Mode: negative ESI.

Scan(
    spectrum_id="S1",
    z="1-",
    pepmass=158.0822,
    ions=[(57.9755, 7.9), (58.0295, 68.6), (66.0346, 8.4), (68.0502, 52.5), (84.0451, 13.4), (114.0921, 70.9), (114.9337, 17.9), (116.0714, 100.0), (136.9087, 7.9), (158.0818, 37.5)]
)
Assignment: Composition C7H12NO3-; not identified further. It comes off at 4.7 min. CE 35.
Annotated peaks: 158.0818 = C7H12NO3- precursor | 116.0714 = C5H10NO2- (C2H2O lost) | 114.0921 = C6H12NO- (CO2 lost) | 84.0451 = C4H6NO- (C3H6O2 lost) | 68.0502 = C4H6N- (C3H6O3 lost) | 66.0346 = C4H4N- (C3H8O3 lost) | 58.0295 = C2H4NO-

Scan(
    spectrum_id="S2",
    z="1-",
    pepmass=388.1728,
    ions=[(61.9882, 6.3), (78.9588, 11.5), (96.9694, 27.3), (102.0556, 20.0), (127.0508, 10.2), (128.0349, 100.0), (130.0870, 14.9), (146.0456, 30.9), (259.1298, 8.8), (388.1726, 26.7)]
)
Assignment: Composition C16H26N3O8-; not identified further. It comes off at 4.7 min. CE 35.
Annotated peaks: 388.1726 = C16H26N3O8- precursor | 259.1298 = C11H19N2O5- | 146.0456 = C5H8NO4- | 130.0870 = C6H12NO2- | 128.0349 = C5H6NO3- | 127.0508 = C5H7N2O2- | 102.0556 = C4H8NO2-

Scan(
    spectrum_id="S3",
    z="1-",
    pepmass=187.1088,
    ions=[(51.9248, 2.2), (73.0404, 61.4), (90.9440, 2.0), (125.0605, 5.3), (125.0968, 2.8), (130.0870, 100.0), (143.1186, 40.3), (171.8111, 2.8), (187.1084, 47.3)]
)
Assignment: Composition C8H15N2O3-; not identified further. Likely class: Carboxylic acids and derivatives. It comes off at 4.8 min. CE 35.
Annotated peaks: 187.1084 = C8H15N2O3- precursor | 143.1186 = C7H15N2O- (CO2 lost) | 130.0870 = C6H12NO2- (C2H3NO lost) | 125.0605 = C7H9O2- (CH6N2O lost) | 73.0404 = C2H5N2O-

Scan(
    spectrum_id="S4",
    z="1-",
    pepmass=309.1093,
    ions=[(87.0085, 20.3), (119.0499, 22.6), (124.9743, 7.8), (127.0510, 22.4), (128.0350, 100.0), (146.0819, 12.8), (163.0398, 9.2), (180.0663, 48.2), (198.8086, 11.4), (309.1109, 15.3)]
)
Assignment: Composition C14H17N2O6-; not identified further. Likely class: Carboxylic acids and derivatives. It comes off at 4.8 min. CE 35.
Annotated peaks: 309.1109 = C14H17N2O6- precursor | 180.0663 = C9H10NO3- | 163.0398 = C9H7O3- | 146.0819 = C6H12NO3- | 128.0350 = C5H6NO3- | 127.0510 = C5H7N2O2- | 119.0499 = C8H7O- | 87.0085 = C3H3O3-

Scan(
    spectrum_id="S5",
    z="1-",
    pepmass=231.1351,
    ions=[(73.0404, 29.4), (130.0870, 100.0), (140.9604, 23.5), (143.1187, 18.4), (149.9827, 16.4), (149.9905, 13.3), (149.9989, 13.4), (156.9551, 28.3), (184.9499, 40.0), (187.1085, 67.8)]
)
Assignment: Ion C10H19N2O4-, likely [M-H]- of C10H20N2O4; structure open. Likely class: Carboxylic acids and derivatives. It comes off at 4.8 min. CE 35.
Candidates for C10H20N2O4 [M-H]-, with the chance of each: Threonylleucine, CC(C)CC(NC(=O)C(N)C(C)O)C(=O)O (0.18) | Thr-Ile, CCC(C)C(NC(=O)C(N)C(C)O)C(=O)O (0.16) | other (0.66)
Annotated peaks: 187.1085 = C8H15N2O3- (C2H4O lost) | 143.1187 = C7H15N2O- (C3H4O3 lost) | 130.0870 = C6H12NO2- | 73.0404 = C2H5N2O-

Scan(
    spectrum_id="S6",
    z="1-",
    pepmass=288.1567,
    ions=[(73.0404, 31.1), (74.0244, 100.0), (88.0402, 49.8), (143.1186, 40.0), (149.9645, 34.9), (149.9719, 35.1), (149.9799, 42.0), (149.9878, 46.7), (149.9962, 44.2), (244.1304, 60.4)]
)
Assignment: Ion C12H22N3O5-, likely [M-H]- of C12H23N3O5; structure open. It comes off at 4.8 min. CE 35.
Annotated peaks: 244.1304 = C10H18N3O4- (C2H4O lost) | 143.1186 = C7H15N2O- | 88.0402 = C3H6NO2- | 74.0244 = C2H4NO2- | 73.0404 = C2H5N2O-

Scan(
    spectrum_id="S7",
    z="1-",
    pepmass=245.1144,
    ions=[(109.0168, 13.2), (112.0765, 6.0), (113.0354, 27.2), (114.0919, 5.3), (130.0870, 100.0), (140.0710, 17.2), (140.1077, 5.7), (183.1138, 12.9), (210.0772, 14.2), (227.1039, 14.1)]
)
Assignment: Ion C10H17N2O5-, likely [M-H]- of C10H18N2O5; structure open. Likely class: Carboxylic acids and derivatives. It comes off at 4.9 min. CE 35.
Candidates for C10H18N2O5 [M-H]-, with the chance of each: aspartylleucine, CC(C)CC(NC(=O)C(N)CC(=O)O)C(=O)O (0.16) | Asp-Ile, CCC(C)C(NC(=O)C(N)CC(=O)O)C(=O)O (0.14) | other (0.70)
Annotated peaks: 227.1039 = C10H15N2O4- (H2O lost) | 210.0772 = C10H12NO4- (H2O + NH3 lost) | 183.1138 = C9H15N2O2- (CH2O3 lost) | 140.1077 = C8H14NO- | 140.0710 = C7H10NO2- | 130.0870 = C6H12NO2- | 114.0919 = C6H12NO- | 113.0354 = C4H5N2O2- | 112.0765 = C6H10NO- | 109.0168 = C5H3NO2-•

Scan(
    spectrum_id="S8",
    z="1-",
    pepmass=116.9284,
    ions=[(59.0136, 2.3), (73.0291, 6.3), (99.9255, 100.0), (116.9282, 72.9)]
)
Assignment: Unknown. It comes off at 4.9 min. CE 35.

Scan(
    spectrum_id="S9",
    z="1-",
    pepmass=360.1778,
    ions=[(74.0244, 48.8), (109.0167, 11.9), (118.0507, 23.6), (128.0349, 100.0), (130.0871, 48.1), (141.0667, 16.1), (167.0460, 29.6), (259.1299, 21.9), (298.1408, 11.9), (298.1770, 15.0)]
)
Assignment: Ion C15H26N3O7-, likely [M-H]- of C15H27N3O7; structure open. It comes off at 4.9 min. CE 35.
Annotated peaks: 298.1770 = C14H24N3O4- (CH2O3 lost) | 298.1408 = C13H20N3O5- (C2H6O2 lost) | 259.1299 = C11H19N2O5- | 167.0460 = C7H7N2O3- | 141.0667 = C6H9N2O2- | 130.0871 = C6H12NO2- | 128.0349 = C5H6NO3- | 118.0507 = C4H8NO3- | 109.0167 = C5H3NO2-• | 74.0244 = C2H4NO2-

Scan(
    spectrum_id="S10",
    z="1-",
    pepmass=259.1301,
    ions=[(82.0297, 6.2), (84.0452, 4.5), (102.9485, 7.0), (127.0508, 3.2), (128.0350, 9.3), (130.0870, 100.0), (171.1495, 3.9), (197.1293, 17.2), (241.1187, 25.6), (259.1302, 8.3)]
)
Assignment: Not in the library, but it fragments like 2-(3-carboxypropanoylamino)-3-methylpentanoic acid (CCC(C)C(N=C(O)CCC(=O)O)C(=O)O) offset by +29.0265 = +CH3N. That gives C11H20N2O5 ([M-H]-). The scaffold is a hypothesis. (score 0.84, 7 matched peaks) Possibly an in-source product of S9. It comes off at 4.9 min. CE 35.
Annotated peaks: 259.1302 = C11H19N2O5- precursor | 241.1187 = C11H17N2O4- (H2O lost) | 197.1293 = C10H17N2O2- (CH2O3 lost) | 171.1495 = C9H19N2O- (C2O4 lost) | 130.0870 = C6H12NO2- | 128.0350 = C5H6NO3- | 127.0508 = C5H7N2O2- | 84.0452 = C4H6NO- | 82.0297 = C4H4NO-

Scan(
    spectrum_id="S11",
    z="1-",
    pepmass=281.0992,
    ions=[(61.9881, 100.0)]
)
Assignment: Composition C9H17N2O8-; not identified further. Likely class: Carboxylic acids and derivatives. It comes off at 4.9 min. CE 35.

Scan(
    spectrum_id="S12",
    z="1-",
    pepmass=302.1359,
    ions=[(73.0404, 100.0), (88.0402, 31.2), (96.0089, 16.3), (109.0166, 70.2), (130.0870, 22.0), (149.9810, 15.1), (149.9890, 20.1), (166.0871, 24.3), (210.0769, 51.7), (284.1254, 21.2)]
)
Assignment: Best ion formula, uncertain: C12H20N3O6-. It comes off at 5.0 min. CE 35.
Candidates for C12H21N3O6 [M-H]-, with the chance of each: Glycyl-alpha-amino-epsilon-pimelyl-alanine, CC(NC(=O)CCCCC(NC(=O)CN)C(=O)O)C(=O)O (0.16) | Gly-Asp-Ile, CCC(C)C(NC(=O)C(CC(=O)O)NC(=O)CN)C(=O)O (0.12) | Gly-Asp-Leu, CC(C)CC(NC(=O)C(CC(=O)O)NC(=O)CN)C(=O)O (0.11) | other (0.61)
Annotated peaks: 284.1254 = C12H18N3O5- (H2O lost) | 210.0769 = C10H12NO4- (C2H8N2O2 lost) | 166.0871 = C9H12NO2- | 130.0870 = C6H12NO2- | 109.0166 = C5H3NO2-• | 96.0089 = C4H2NO2- | 88.0402 = C3H6NO2- | 73.0404 = C2H5N2O-

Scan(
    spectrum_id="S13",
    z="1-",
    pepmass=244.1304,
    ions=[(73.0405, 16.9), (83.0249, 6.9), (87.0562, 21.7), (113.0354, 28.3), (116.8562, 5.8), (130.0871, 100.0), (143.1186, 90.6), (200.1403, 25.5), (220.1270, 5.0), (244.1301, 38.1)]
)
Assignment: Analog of Gly-Gly-Gly (NCC(=O)NCC(=O)NCC(=O)O); mass difference +56.0626, +C4H8. Likely C10H19N3O4, observed as [M-H]-. Treat the relationship as a lead only. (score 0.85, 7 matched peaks). It comes off at 5.0 min. CE 35.
Annotated peaks: 244.1301 = C10H18N3O4- precursor | 200.1403 = C9H18N3O2- (CO2 lost) | 143.1186 = C7H15N2O- | 130.0871 = C6H12NO2- | 113.0354 = C4H5N2O2- | 87.0562 = C3H7N2O- | 83.0249 = C3H3N2O- | 73.0405 = C2H5N2O-

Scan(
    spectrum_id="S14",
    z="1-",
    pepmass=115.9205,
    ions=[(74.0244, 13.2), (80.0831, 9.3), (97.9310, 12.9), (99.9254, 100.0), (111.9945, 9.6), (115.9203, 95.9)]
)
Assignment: No annotation. It comes off at 5.0 min. CE 35.

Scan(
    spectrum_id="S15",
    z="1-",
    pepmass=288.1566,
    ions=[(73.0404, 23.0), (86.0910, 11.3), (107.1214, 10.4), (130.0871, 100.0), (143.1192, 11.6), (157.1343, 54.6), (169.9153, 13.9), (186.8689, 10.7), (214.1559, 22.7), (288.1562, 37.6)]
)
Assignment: Ion C12H22N3O5-, likely [M-H]- of C12H23N3O5; structure open. It comes off at 5.2 min. CE 35.
Candidates for C12H23N3O5 [M-H]-, with the chance of each: Ser-Ala-Ile, CCC(C)C(NC(=O)C(C)NC(=O)C(N)CO)C(=O)O (0.13) | Ser-Ala-Leu, CC(C)CC(NC(=O)C(C)NC(=O)C(N)CO)C(=O)O (0.10) | other (0.77)
Annotated peaks: 288.1562 = C12H22N3O5- precursor | 214.1559 = C10H20N3O2- (C2H2O3 lost) | 157.1343 = C8H17N2O- | 143.1192 = C7H15N2O- | 130.0871 = C6H12NO2- | 73.0404 = C2H5N2O-

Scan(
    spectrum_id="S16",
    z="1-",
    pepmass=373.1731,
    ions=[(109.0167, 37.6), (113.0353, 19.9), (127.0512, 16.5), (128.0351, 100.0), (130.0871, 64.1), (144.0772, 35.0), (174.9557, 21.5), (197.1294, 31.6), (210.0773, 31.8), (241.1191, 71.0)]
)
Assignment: Ion C15H25N4O7-, likely [M-H]- of C15H26N4O7; structure open. Likely class: Polypeptides. It comes off at 5.2 min. CE 35.
Annotated peaks: 241.1191 = C11H17N2O4- | 210.0773 = C10H12NO4- | 197.1294 = C10H17N2O2- | 144.0772 = C5H10N3O2- | 130.0871 = C6H12NO2- | 128.0351 = C5H6NO3- | 127.0512 = C5H7N2O2- | 113.0353 = C4H5N2O2- | 109.0167 = C5H3NO2-•

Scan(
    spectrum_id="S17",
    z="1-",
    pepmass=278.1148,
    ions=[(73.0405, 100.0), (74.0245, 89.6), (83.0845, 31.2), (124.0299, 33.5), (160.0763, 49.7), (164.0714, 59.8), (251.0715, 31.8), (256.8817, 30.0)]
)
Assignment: Best ion formula, uncertain: C13H16N3O4-. Likely class: Carboxylic acids and derivatives. It comes off at 5.2 min. CE 35.
Candidates for C13H17N3O4 [M-H]-, with the chance of each: Gly-Phe-Gly, NCC(=O)NC(Cc1ccccc1)C(=O)NCC(=O)O (0.20) | other (0.80)
Annotated peaks: 164.0714 = C9H10NO2- | 160.0763 = C10H10NO- | 74.0245 = C2H4NO2- | 73.0405 = C2H5N2O-

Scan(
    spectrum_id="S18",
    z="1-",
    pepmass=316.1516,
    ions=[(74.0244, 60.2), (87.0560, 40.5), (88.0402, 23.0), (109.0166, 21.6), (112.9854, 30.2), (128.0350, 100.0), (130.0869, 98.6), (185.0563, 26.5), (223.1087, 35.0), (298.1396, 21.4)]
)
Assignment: Composition C13H22N3O6-; not identified further. It comes off at 5.3 min. CE 35.
Annotated peaks: 298.1396 = C13H20N3O5- (H2O lost) | 223.1087 = C11H15N2O3- (C2H7NO3 lost) | 185.0563 = C7H9N2O4- | 130.0869 = C6H12NO2- | 128.0350 = C5H6NO3- | 109.0166 = C5H3NO2-• | 88.0402 = C3H6NO2- | 87.0560 = C3H7N2O- | 74.0244 = C2H4NO2-

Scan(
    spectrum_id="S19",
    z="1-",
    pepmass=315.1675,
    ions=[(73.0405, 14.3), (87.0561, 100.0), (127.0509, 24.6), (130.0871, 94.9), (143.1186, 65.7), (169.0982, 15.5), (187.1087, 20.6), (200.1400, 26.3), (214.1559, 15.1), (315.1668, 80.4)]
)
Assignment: Ion C13H23N4O5-, likely [M-H]- of C13H24N4O5; structure open. Likely class: Polypeptides. It comes off at 5.3 min. CE 35.
Candidates for C13H24N4O5 [M-H]-, with the chance of each: CC(C)CC(NC(=O)CNC(=O)CNC(=O)C(C)N)C(=O)O (0.10) | other (0.90)
Annotated peaks: 315.1668 = C13H23N4O5- precursor | 214.1559 = C10H20N3O2- | 200.1400 = C9H18N3O2- | 187.1087 = C8H15N2O3- | 169.0982 = C8H13N2O2- | 143.1186 = C7H15N2O- | 130.0871 = C6H12NO2- | 127.0509 = C5H7N2O2- | 87.0561 = C3H7N2O- | 73.0405 = C2H5N2O-

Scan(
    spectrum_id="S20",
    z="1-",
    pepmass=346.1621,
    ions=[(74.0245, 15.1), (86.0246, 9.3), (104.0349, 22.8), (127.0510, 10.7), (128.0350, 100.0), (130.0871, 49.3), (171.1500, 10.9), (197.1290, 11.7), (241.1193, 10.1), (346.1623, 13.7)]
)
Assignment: Ion C14H24N3O7-, likely [M-H]- of C14H25N3O7; structure open. It comes off at 5.3 min. CE 35.
Annotated peaks: 346.1623 = C14H24N3O7- precursor | 241.1193 = C11H17N2O4- | 197.1290 = C10H17N2O2- | 171.1500 = C9H19N2O- | 130.0871 = C6H12NO2- | 128.0350 = C5H6NO3- | 127.0510 = C5H7N2O2- | 104.0349 = C3H6NO3- | 86.0246 = C3H4NO2- | 74.0245 = C2H4NO2-

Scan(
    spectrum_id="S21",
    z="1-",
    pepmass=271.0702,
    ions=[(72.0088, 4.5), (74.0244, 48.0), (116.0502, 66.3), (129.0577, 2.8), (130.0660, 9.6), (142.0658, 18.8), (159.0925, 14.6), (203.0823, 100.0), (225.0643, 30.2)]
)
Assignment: Composition C12H12N2NaO4-; not identified further. Likely class: Indoles and derivatives. This ion alone may not settle the call. It comes off at 5.4 min. CE 35.
Annotated peaks: 225.0643 = C11H10N2NaO2- (CH2O2 lost) | 203.0823 = C11H11N2O2- (CHNaO2 lost) | 159.0925 = C10H11N2- | 142.0658 = C10H8N- | 130.0660 = C9H8N- | 116.0502 = C8H6N- | 74.0244 = C2H4NO2- | 72.0088 = C2H2NO2-

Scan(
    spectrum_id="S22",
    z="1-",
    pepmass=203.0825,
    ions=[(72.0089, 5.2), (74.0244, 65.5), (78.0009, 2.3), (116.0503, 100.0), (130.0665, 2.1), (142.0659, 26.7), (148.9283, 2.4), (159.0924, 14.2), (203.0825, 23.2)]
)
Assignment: Neutral formula C11H12N2O2 ([M-H]-); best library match Tryptophan, SMILES NC(Cc1c[nH]c2ccccc12)C(=O)O. Belongs to Organoheterocyclic compounds / Indoles and derivatives. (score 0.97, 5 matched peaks) Possibly an in-source product of S21. It comes off at 5.4 min. CE 35.
Annotated peaks: 203.0825 = C11H11N2O2- precursor | 159.0924 = C10H11N2- (CO2 lost) | 142.0659 = C10H8N- (CH3NO2 lost) | 116.0503 = C8H6N- (piece *c1c[nH]c2ccccc12) | 74.0244 = C2H4NO2- glycinate | 72.0089 = C2H2NO2-

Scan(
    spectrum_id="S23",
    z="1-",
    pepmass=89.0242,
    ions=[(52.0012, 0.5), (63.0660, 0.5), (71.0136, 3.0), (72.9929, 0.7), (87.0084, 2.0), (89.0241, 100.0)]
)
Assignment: Composition C3H5O3-; not identified further. It comes off at 5.4 min. CE 35.
Annotated peaks: 89.0241 = C3H5O3- precursor | 72.9929 = C2HO3- (CH4 lost) | 71.0136 = C3H3O2- (H2O lost)

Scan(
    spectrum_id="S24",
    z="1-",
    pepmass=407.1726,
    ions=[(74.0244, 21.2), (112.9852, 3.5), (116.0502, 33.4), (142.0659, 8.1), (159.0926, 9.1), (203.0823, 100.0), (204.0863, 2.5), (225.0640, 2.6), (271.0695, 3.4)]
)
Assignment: Composition C22H23N4O4-; not identified further. Likely class: Carboxylic acids and derivatives. It comes off at 5.4 min. CE 35.
Annotated peaks: 203.0823 = C11H11N2O2- | 159.0926 = C10H11N2- | 142.0659 = C10H8N- | 116.0502 = C8H6N- | 74.0244 = C2H4NO2-

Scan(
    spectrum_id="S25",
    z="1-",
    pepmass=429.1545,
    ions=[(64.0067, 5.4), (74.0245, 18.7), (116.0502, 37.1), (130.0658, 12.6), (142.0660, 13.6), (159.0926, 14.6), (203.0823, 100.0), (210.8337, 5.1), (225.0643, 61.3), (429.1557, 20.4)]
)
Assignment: Composition C22H22N4NaO4-; not identified further. This ion alone may not settle the call. It comes off at 5.4 min. CE 35.
Annotated peaks: 429.1557 = C22H22N4NaO4- precursor | 225.0643 = C11H10N2NaO2- | 203.0823 = C11H11N2O2- | 159.0926 = C10H11N2- | 142.0660 = C10H8N- | 130.0658 = C9H8N- | 116.0502 = C8H6N- | 74.0245 = C2H4NO2-

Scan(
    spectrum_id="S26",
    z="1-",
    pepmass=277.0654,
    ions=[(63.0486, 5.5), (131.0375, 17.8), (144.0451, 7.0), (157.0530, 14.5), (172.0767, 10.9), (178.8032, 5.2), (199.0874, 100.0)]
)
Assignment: Ion C13H13N2O3S-, likely [M-H]- of C13H14N2O3S; structure open. It comes off at 5.5 min. CE 35.
Candidates for C13H14N2O3S [M-H]-, with the chance of each: O=C(O)C1CSC(Cc2c[nH]c3ccc(O)cc23)N1 (0.18) | other (0.82)
Annotated peaks: 199.0874 = C12H11N2O- (CH2O2S lost) | 172.0767 = C11H10NO- | 157.0530 = C10H7NO-• | 144.0451 = C9H6NO- | 131.0375 = C8H5NO-•

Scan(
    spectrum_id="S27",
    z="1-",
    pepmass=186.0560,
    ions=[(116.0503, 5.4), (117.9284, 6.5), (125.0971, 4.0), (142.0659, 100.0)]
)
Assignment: Ion C11H8NO2-, likely [M-H]- of C11H9NO2; structure open. It comes off at 5.5 min. CE 35.
Candidates for C11H9NO2 [M-H]-, with the chance of each: Indoleacrylic acid, O=C(O)C=Cc1c[nH]c2ccccc12 (0.19) | 3-amino-2-naphthoic acid, Nc1cc2ccccc2cc1C(=O)O (0.04) | other (0.77)
Annotated peaks: 142.0659 = C10H8N- (CO2 lost) | 116.0503 = C8H6N- (C3H2O2 lost)

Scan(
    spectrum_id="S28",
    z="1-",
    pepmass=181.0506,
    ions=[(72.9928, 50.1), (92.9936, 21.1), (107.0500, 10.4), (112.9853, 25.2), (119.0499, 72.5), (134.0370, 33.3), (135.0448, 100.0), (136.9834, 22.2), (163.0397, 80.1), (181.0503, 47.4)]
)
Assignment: Composition C9H9O4-; not identified further. Likely class: Phenylpropanoic acids. It comes off at 5.5 min. CE 35.
Annotated peaks: 181.0503 = C9H9O4- precursor | 163.0397 = C9H7O3- (H2O lost) | 135.0448 = C8H7O2- (CH2O2 lost) | 134.0370 = C8H6O2-• | 119.0499 = C8H7O- (CH2O3 lost) | 107.0500 = C7H7O- (C2H2O3 lost) | 72.9928 = C2HO3-

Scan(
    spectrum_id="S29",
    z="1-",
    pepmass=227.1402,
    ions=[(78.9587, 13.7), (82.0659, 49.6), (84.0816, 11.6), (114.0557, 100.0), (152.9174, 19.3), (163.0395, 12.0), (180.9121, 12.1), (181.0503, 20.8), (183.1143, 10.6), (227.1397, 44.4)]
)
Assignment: Composition C11H19N2O3-; not identified further. Likely class: Carboxylic acids and derivatives. It comes off at 5.6 min. CE 35.
Annotated peaks: 227.1397 = C11H19N2O3- precursor | 183.1143 = C9H15N2O2- (C2H4O lost) | 114.0557 = C5H8NO2- | 84.0816 = C5H10N- | 82.0659 = C5H8N-

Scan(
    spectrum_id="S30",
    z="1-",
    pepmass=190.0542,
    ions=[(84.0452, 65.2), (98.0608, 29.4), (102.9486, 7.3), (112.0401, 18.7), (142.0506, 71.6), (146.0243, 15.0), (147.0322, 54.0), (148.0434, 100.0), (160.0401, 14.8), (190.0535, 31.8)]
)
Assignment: C7H13NO3S, [M-H]-: N-acetyl-dl-methionine or an isomer (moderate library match). C(CC(N=C(C)O)C(=O)O)SC. Compound class: Carboxylic acids and derivatives. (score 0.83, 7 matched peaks). It comes off at 5.6 min. CE 35.
Annotated peaks: 190.0535 = C7H12NO3S- precursor | 148.0434 = C5H10NO2S- (C2H2O lost) | 142.0506 = C6H8NO3- (CH4S lost) | 112.0401 = C5H6NO2- (C2H6OS lost) | 98.0608 = C5H8NO- (C2H4O2S lost) | 84.0452 = C4H6NO-

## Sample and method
Sample origin: Homo sapiens
MS platform: Thermo Fusion Tribrid Orbitrap
Study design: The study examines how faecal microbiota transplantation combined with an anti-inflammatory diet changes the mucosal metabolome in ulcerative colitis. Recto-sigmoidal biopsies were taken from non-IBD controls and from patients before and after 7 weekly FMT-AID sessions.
Clinical group: non-IBD control
Treatment: none (non-IBD control)
Material: colon biopsy
This injection: factor: Control; chromatography: Reversed phase; ACQUITY UPLC CSH C18 (100 x 1 mm, 1.7 um)
Project: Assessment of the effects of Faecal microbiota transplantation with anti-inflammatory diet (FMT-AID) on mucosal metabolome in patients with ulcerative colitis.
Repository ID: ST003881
